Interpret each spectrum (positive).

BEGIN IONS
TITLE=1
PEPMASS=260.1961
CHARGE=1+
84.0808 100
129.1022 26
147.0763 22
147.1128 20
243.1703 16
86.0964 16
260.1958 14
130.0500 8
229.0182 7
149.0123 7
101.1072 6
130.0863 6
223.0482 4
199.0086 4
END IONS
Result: Ion C12H26N3O3+, likely [M+H]+ of C12H25N3O3; structure open. Likely class: Carboxylic acids and derivatives. (p = 0.98). RT 46 s.
Peaks:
260.1958: precursor
243.1703: C12H23N2O3+ loss of NH3
147.1128: C6H15N2O2+
147.0763: C5H11N2O3+
130.0863: C6H12NO2+
130.0500: C5H8NO3+
129.1022: C6H13N2O+
101.1072: C5H13N2+
86.0964: C5H12N+
84.0808: C5H10N+

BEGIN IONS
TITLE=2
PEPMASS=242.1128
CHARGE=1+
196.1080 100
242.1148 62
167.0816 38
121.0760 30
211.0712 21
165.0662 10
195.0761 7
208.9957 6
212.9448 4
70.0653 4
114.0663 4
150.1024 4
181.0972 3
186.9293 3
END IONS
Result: Ion C10H16N3O4+, likely [M+H]+ of C10H15N3O4; structure open. Likely class: Carboxylic acids and derivatives. (p = 0.97). RT 40 s.
Peaks:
242.1148: precursor
211.0712: C9H11N2O4+ loss of CH5N
196.1080: C9H14N3O2+ loss of CH2O2
195.0761: C9H11N2O3+ loss of CH5NO
167.0816: C8H11N2O2+ loss of C2H5NO2
165.0662: C8H9N2O2+ loss of C2H7NO2
121.0760: C7H9N2+
70.0653: C4H8N+

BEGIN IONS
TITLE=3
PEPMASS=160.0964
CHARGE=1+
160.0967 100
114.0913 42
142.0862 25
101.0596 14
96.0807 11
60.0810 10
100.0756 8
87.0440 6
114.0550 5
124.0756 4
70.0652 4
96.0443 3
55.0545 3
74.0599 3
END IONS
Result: Level 3: related to the [M+H]+ ion of N-butyrylglycine, CCCC(=O)NCC(=O)O, with +CH2 (+14.0157 Da). So [M+H]+ of C7H13NO3. The scaffold is a hypothesis. RT 41 s.
Peaks:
160.0967: precursor
142.0862: C7H12NO2+ loss of H2O
124.0756: C7H10NO+ loss of 2 H2O
114.0913: C6H12NO+ loss of CH2O2
114.0550: C5H8NO2+ loss of C2H6O
101.0596: C5H9O2+ loss of C2H5NO
100.0756: C5H10NO+ loss of C2H4O2
96.0807: C6H10N+ loss of CH2O2 + H2O
96.0443: C5H6NO+ loss of C2H8O2
87.0440: C4H7O2+ loss of C3H7NO

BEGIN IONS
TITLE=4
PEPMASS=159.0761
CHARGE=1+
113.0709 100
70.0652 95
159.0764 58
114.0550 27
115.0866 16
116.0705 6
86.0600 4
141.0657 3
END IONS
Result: Composition C6H11N2O3+; not identified further. Likely class: Carboxylic acids and derivatives. (p = 1.00). RT 39 s.
Peaks:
159.0764: precursor
116.0705: C5H10NO2+ loss of HNCO
115.0866: C5H11N2O+ loss of CO2
114.0550: C5H8NO2+ loss of CH3NO
113.0709: C5H9N2O+ loss of CH2O2
70.0652: C4H8N+ loss of C2H3NO3

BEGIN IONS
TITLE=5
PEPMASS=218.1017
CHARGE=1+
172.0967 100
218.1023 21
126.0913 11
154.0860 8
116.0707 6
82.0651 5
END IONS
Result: Ion C9H16NO5+, likely [M+H]+ of C9H15NO5; structure open. Likely class: Carboxylic acids and derivatives. (p = 0.99). RT 42 s.
Peaks:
218.1023: precursor
172.0967: C8H14NO3+ loss of CH2O2
154.0860: C8H12NO2+ loss of CH2O2 + H2O
126.0913: C7H12NO+ loss of C2H4O4
116.0707: C5H10NO2+
82.0651: C5H8N+

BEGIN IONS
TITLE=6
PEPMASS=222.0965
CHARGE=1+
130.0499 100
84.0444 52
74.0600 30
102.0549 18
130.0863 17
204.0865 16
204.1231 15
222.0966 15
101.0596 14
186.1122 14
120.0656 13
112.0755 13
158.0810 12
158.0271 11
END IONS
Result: Ion C8H16NO6+, likely [M+H]+ of C8H15NO6; structure open. Likely class: Carboxylic acids and derivatives. (p = 0.98). RT 42 s.
Peaks:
222.0966: precursor
204.0865: C8H14NO5+ loss of H2O
158.0810: C7H12NO3+ loss of CH2O2 + H2O
130.0863: C6H12NO2+ loss of C2H4O4
130.0499: C5H8NO3+ loss of C3H8O3
120.0656: C4H10NO3+
112.0755: C6H10NO+
102.0549: C4H8NO2+
101.0596: C5H9O2+
84.0444: C4H6NO+
74.0600: C3H8NO+
Chance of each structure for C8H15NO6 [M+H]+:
CC(NC(CCC(=O)O)C(=O)O)C(O)O (in silico), p=0.14
2-amino-5-(2,3-dihydroxypropoxy)-5-oxopentanoic acid, NC(CCC(=O)OCC(O)CO)C(=O)O (in silico), p=0.06
2-amino-5-(1,3-dihydroxypropan-2-yloxy)-5-oxopentanoic acid, NC(CCC(=O)OC(CO)CO)C(=O)O, p=0.05
CC(O)C(NC(=O)CC(O)CO)C(=O)O (in silico), p=0.03
something else, p=0.72

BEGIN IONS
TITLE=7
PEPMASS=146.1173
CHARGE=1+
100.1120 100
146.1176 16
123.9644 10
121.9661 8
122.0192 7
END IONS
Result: Composition C7H16NO2+; not identified further. Likely class: Carboxylic acids and derivatives. (p = 1.00). RT 95 s.
Peaks:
146.1176: precursor
100.1120: C6H14N+ loss of CH2O2

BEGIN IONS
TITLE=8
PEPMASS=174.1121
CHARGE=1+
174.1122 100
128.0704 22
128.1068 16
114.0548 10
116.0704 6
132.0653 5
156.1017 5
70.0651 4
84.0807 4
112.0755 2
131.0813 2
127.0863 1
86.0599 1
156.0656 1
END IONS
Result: Ion C8H16NO3+, likely [M+H]+ of C8H15NO3; structure open. Likely class: Carboxylic acids and derivatives. (p = 0.91). RT 41 s.
Peaks:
174.1122: precursor
156.1017: C8H14NO2+ loss of H2O
132.0653: C5H10NO3+ loss of C3H6
128.1068: C7H14NO+ loss of CH2O2
128.0704: C6H10NO2+ loss of C2H6O
116.0704: C5H10NO2+ loss of C3H6O
114.0548: C5H8NO2+ loss of C3H8O
112.0755: C6H10NO+ loss of C2H6O2
86.0599: C4H8NO+ loss of C4H8O2
84.0807: C5H10N+ loss of C3H6O3
70.0651: C4H8N+

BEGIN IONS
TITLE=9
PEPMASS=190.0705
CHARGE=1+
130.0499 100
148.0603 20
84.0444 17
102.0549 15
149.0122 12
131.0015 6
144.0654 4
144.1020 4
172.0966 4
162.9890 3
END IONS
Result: Neutral formula C7H11NO5 ([M+H]+); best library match N-acetyl-dl-glutamic acid, SMILES CC(=O)NC(CCC(=O)O)C(=O)O. Belongs to Organic acids and derivatives / Carboxylic acids and derivatives. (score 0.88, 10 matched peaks). RT 60 s.
Peaks:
148.0603: C5H10NO4+ loss of C2H2O
144.0654: C6H10NO3+ loss of CH2O2
130.0499: C5H8NO3+ loss of C2H4O2
102.0549: C4H8NO2+ loss of C3H4O3
84.0444: C4H6NO+

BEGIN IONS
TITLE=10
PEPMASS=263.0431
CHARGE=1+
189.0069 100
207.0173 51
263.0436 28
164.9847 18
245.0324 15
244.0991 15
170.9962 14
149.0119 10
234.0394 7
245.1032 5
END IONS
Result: No annotation. RT 124 s.

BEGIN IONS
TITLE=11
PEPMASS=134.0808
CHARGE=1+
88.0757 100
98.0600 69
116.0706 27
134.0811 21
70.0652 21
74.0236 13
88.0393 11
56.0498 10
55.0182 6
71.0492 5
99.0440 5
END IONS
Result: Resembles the [M+H]+ spectrum of a known compound (CCCNC(C(=O)O)C(C)O, m/z 162.1125); the precursor differs by -C2H4. Formula C5H11NO3, [M+H]+. The scaffold is a hypothesis. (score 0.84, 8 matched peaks). RT 39 s.
Peaks:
134.0811: precursor
116.0706: C5H10NO2+ loss of H2O
98.0600: C5H8NO+ loss of 2 H2O
88.0757: C4H10NO+ loss of CH2O2
88.0393: C3H6NO2+ loss of C2H6O
74.0236: C2H4NO2+ loss of C3H8O
70.0652: C4H8N+ loss of CH2O2 + H2O
56.0498: C3H6N+ loss of C2H6O3

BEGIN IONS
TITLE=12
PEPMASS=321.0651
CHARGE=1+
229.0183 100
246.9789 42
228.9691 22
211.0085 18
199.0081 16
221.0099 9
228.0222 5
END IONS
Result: Not annotated. RT 94 s.

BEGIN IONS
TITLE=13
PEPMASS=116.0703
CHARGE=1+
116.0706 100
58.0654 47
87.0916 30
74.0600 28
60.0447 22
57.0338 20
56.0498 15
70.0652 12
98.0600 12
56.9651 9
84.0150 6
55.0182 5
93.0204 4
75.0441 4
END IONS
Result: Ion C5H10NO2+, likely [M+H]+ of C5H9NO2; structure open. (p = 0.96). RT 76 s.
Peaks:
116.0706: precursor
98.0600: C5H8NO+ loss of H2O
75.0441: C3H7O2+ loss of C2H3N
74.0600: C3H8NO+ loss of C2H2O
70.0652: C4H8N+ loss of CH2O2
60.0447: C2H6NO+ loss of C3H4O
58.0654: C3H8N+ loss of C2H2O2
57.0338: C3H5O+ loss of C2H5NO
56.0498: C3H6N+ loss of C2H4O2
55.0182: C3H3O+ loss of C2H7NO

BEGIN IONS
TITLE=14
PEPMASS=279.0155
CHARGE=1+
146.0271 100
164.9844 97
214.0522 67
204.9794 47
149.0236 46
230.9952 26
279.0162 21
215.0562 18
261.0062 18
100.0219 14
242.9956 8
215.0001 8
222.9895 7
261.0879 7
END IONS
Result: Unassigned. RT 125 s.

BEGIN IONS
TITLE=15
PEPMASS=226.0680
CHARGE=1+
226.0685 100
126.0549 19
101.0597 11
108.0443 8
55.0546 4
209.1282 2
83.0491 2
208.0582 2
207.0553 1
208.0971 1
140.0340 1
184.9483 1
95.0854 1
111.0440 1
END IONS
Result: Composition C8H13NNaO5+; not identified further. This ion alone may not settle the call. (p = 0.95). RT 44 s.
Peaks:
226.0685: precursor
208.0582: C8H11NNaO4+ loss of H2O
140.0340: C6H6NO3+ loss of C2H7NaO2
126.0549: C6H8NO2+
111.0440: C6H7O2+
108.0443: C6H6NO+
101.0597: C5H9O2+
95.0854: C7H11+
83.0491: C5H7O+
55.0546: C4H7+

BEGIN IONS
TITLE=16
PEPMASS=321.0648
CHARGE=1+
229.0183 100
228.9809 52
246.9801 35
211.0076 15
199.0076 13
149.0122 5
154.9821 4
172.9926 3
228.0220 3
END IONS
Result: Unknown. RT 54 s.

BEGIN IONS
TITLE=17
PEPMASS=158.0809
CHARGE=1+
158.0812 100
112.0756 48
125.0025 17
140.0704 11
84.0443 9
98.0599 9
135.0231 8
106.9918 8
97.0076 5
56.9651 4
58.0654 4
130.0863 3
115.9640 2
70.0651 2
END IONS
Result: Composition C7H12NO3+; not identified further. Likely class: Carboxylic acids and derivatives. (p = 1.00). RT 140 s.
Peaks:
158.0812: precursor
140.0704: C7H10NO2+ loss of H2O
130.0863: C6H12NO2+ loss of CO
112.0756: C6H10NO+ loss of CH2O2
98.0599: C5H8NO+ loss of C2H4O2
84.0443: C4H6NO+ loss of C3H6O2
58.0654: C3H8N+
Chance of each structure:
2-(ethylamino)pentanedioic acid, CCNC(CCC(=O)O)C(=O)O as [M+H-H2O]+, p=0.10
1-ethyl-5-oxopyrrolidine-2-carboxylic acid, CCN1C(=O)CCC1C(=O)O as [M+H]+, p=0.06
something else, p=0.84

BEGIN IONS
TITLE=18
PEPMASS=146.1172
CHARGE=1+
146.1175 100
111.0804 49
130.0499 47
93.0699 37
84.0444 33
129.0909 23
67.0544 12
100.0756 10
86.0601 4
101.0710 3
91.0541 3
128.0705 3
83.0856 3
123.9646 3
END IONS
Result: Composition C7H16NO2+; not identified further. (p = 1.00). RT 38 s.
Peaks:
146.1175: precursor
129.0909: C7H13O2+ loss of NH3
111.0804: C7H11O+ loss of H2O + NH3
100.0756: C5H10NO+ loss of C2H6O
93.0699: C7H9+ loss of 2 H2O + NH3
86.0601: C4H8NO+ loss of C3H8O
84.0444: C4H6NO+ loss of C3H10O
83.0856: C6H11+ loss of CH5NO2
67.0544: C5H7+ loss of C2H9NO2

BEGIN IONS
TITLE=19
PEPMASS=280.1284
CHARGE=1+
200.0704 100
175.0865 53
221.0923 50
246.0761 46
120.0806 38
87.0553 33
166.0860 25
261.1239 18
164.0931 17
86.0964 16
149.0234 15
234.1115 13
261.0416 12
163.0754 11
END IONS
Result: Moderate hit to asparaginyl-phenylalanine, NC(=O)CC(N)C(=O)NC(Cc1ccccc1)C(=O)O; C13H17N3O4 as [M+H]+. The formula is firmer than the structure. Compound class: Carboxylic acids and derivatives. RT 157 s.
Peaks:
221.0923: C11H13N2O3+ loss of C2H5NO
200.0704: C12H10NO2+ loss of CH8N2O2
175.0865: C10H11N2O+
166.0860: C9H12NO2+
149.0234: C8H5O3+
120.0806: C8H10N+
87.0553: C3H7N2O+
86.0964: C5H12N+

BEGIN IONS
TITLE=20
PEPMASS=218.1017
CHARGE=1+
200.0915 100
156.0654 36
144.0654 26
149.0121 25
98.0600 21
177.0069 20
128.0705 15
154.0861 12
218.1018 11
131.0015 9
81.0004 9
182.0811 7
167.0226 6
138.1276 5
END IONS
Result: Ion C9H16NO5+, likely [M+H]+ of C9H15NO5; structure open. (p = 0.88). RT 114 s.
Peaks:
218.1018: precursor
200.0915: C9H14NO4+ loss of H2O
182.0811: C9H12NO3+ loss of 2 H2O
156.0654: C7H10NO3+ loss of C2H6O2
154.0861: C8H12NO2+ loss of CH2O2 + H2O
144.0654: C6H10NO3+ loss of C3H6O2
128.0705: C6H10NO2+ loss of C3H6O3
98.0600: C5H8NO+

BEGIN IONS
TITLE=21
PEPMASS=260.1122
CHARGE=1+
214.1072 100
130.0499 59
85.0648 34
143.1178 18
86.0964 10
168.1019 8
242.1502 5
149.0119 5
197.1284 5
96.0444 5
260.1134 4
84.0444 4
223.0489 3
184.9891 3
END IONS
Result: Ion C11H18NO6+, likely [M+H]+ of C11H17NO6; structure open. Likely class: Carboxylic acids and derivatives. (p = 0.96). RT 140 s.
Peaks:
260.1134: precursor
214.1072: C10H16NO4+ loss of CH2O2
168.1019: C9H14NO2+ loss of C2H4O4
130.0499: C5H8NO3+
96.0444: C5H6NO+
86.0964: C5H12N+
85.0648: C5H9O+
84.0444: C4H6NO+

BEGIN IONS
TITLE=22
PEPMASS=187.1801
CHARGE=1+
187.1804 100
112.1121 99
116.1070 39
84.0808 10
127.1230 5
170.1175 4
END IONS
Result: Ion C10H23N2O+, likely [M+H]+ of C10H22N2O; structure open. (p = 0.94). RT 37 s.
Peaks:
187.1804: precursor
127.1230: C7H15N2+ loss of C3H8O
116.1070: C6H14NO+ loss of C4H9N
112.1121: C7H14N+ loss of C3H9NO
84.0808: C5H10N+
Chance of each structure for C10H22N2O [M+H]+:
3-(3-pyrrolidin-1-ylpropylamino)propan-1-ol, OCCCNCCCN1CCCC1, p=0.21
something else, p=0.79

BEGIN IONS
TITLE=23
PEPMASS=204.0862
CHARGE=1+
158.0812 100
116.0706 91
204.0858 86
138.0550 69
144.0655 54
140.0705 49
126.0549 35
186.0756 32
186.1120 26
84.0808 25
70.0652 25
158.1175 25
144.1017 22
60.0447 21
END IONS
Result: Composition C8H14NO5+; not identified further. (p = 1.00). RT 42 s.
Peaks:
204.0858: precursor
186.0756: C8H12NO4+ loss of H2O
158.0812: C7H12NO3+ loss of CH2O2
144.0655: C6H10NO3+ loss of C2H4O2
140.0705: C7H10NO2+ loss of CH2O2 + H2O
138.0550: C7H8NO2+ loss of CH6O3
126.0549: C6H8NO2+ loss of C2H6O3
116.0706: C5H10NO2+ loss of C3H4O3
84.0808: C5H10N+
70.0652: C4H8N+
60.0447: C2H6NO+

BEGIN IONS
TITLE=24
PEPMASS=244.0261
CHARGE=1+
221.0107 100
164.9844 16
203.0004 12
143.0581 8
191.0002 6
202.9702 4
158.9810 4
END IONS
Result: Unknown. RT 100 s.

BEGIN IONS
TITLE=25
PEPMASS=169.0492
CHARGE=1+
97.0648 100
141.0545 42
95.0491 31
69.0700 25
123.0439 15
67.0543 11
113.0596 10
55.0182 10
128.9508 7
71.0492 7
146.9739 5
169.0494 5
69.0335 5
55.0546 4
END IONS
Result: Composition C8H9O4+; not identified further. (p = 0.99). RT 151 s.
Peaks:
169.0494: precursor
141.0545: C7H9O3+ loss of CO
123.0439: C7H7O2+ loss of CH2O2
113.0596: C6H9O2+ loss of C2O2
97.0648: C6H9O+ loss of C2O3
95.0491: C6H7O+ loss of C2H2O3
71.0492: C4H7O+ loss of C4H2O3
69.0700: C5H9+ loss of C3O4
69.0335: C4H5O+
67.0543: C5H7+
55.0182: C3H3O+
Chance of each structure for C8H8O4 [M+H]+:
Norcantharidin, O=C1OC(=O)C2C3CCC(O3)C12, p=0.11
something else, p=0.89

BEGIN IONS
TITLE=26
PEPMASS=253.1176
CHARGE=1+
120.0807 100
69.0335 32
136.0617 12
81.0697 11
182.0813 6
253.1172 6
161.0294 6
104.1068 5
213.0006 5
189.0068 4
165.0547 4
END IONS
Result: Ion C12H17N2O4+, likely [M+H]+ of C12H16N2O4; structure open. Likely class: Carboxylic acids and derivatives. (p = 0.95). RT 124 s.
Peaks:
253.1172: precursor
182.0813: C9H12NO3+ loss of C3H5NO
120.0807: C8H10N+
81.0697: C6H9+
69.0335: C4H5O+

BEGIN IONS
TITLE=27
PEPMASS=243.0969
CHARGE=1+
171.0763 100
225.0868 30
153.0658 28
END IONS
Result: Composition C10H15N2O5+; not identified further. (p = 0.94). RT 151 s.
Peaks:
225.0868: C10H13N2O4+ loss of H2O
171.0763: C7H11N2O3+ loss of C3H4O2
153.0658: C7H9N2O2+ loss of C3H6O3

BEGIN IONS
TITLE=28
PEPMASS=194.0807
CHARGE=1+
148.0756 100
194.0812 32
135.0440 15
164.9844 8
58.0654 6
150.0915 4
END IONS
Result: Composition C10H12NO3+; not identified further. (p = 0.99). RT 107 s.
Peaks:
194.0812: precursor
150.0915: C9H12NO+ loss of CO2
148.0756: C9H10NO+ loss of CH2O2
135.0440: C8H7O2+ loss of C2H5NO
58.0654: C3H8N+

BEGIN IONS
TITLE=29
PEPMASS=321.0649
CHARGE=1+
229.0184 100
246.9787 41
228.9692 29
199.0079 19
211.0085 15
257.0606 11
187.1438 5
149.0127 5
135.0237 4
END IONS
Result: Unknown. RT 108 s.

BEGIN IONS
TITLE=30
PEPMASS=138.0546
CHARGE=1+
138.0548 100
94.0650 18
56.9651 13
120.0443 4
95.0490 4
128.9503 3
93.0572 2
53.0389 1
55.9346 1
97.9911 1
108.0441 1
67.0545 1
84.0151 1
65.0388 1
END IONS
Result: Composition C7H8NO2+; not identified further. Likely class: Benzene and substituted derivatives. (p = 1.00). RT 153 s.
Peaks:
138.0548: precursor
120.0443: C7H6NO+ loss of H2O
108.0441: C6H6NO+ loss of CH2O
95.0490: C6H7O+ loss of HNCO
94.0650: C6H8N+ loss of CO2
93.0572: C6H7N+•
67.0545: C5H7+ loss of C2HNO2
65.0388: C5H5+ loss of C2H3NO2
53.0389: C4H5+ loss of C3H3NO2

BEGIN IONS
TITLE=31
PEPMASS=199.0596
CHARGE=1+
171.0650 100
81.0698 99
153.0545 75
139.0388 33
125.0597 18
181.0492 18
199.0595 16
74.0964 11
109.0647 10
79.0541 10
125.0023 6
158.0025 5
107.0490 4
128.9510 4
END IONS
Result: Composition C9H11O5+; not identified further. (p = 1.00). RT 104 s.
Peaks:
199.0595: precursor
181.0492: C9H9O4+ loss of H2O
171.0650: C8H11O4+ loss of CO
153.0545: C8H9O3+ loss of CH2O2
139.0388: C7H7O3+ loss of C2H4O2
125.0597: C7H9O2+ loss of C2H2O3
109.0647: C7H9O+ loss of C2H2O4
107.0490: C7H7O+ loss of C2H4O4
81.0698: C6H9+
79.0541: C6H7+

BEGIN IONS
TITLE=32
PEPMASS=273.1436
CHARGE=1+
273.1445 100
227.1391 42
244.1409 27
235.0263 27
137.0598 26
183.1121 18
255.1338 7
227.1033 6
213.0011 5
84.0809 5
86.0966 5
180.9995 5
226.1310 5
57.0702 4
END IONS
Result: Composition C12H21N2O5+; not identified further. Likely class: Carboxylic acids and derivatives. (p = 0.99). RT 118 s.
Peaks:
273.1445: precursor
255.1338: C12H19N2O4+ loss of H2O
227.1391: C11H19N2O3+ loss of CH2O2
227.1033: C10H15N2O4+ loss of C2H6O
226.1310: C11H18N2O3+•
183.1121: C9H15N2O2+ loss of C3H6O3
137.0598: C8H9O2+
86.0966: C5H12N+
84.0809: C5H10N+
57.0702: C4H9+

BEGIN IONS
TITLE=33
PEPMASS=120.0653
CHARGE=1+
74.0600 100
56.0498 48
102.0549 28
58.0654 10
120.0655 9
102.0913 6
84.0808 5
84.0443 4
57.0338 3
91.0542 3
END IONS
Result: Ion C4H10NO3+, likely [M+H]+ of C4H9NO3; structure open. Likely class: Carboxylic acids and derivatives. (p = 0.99). RT 38 s.
Peaks:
120.0655: precursor
102.0549: C4H8NO2+ loss of H2O
74.0600: C3H8NO+ loss of CH2O2
58.0654: C3H8N+ loss of CH2O3
56.0498: C3H6N+ loss of CH2O2 + H2O
Chance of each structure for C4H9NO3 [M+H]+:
threonine, CC(O)C(N)C(=O)O, p=0.16
something else, p=0.84

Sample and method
Species: Pan troglodytes
MS platform: Q Exactive
Sample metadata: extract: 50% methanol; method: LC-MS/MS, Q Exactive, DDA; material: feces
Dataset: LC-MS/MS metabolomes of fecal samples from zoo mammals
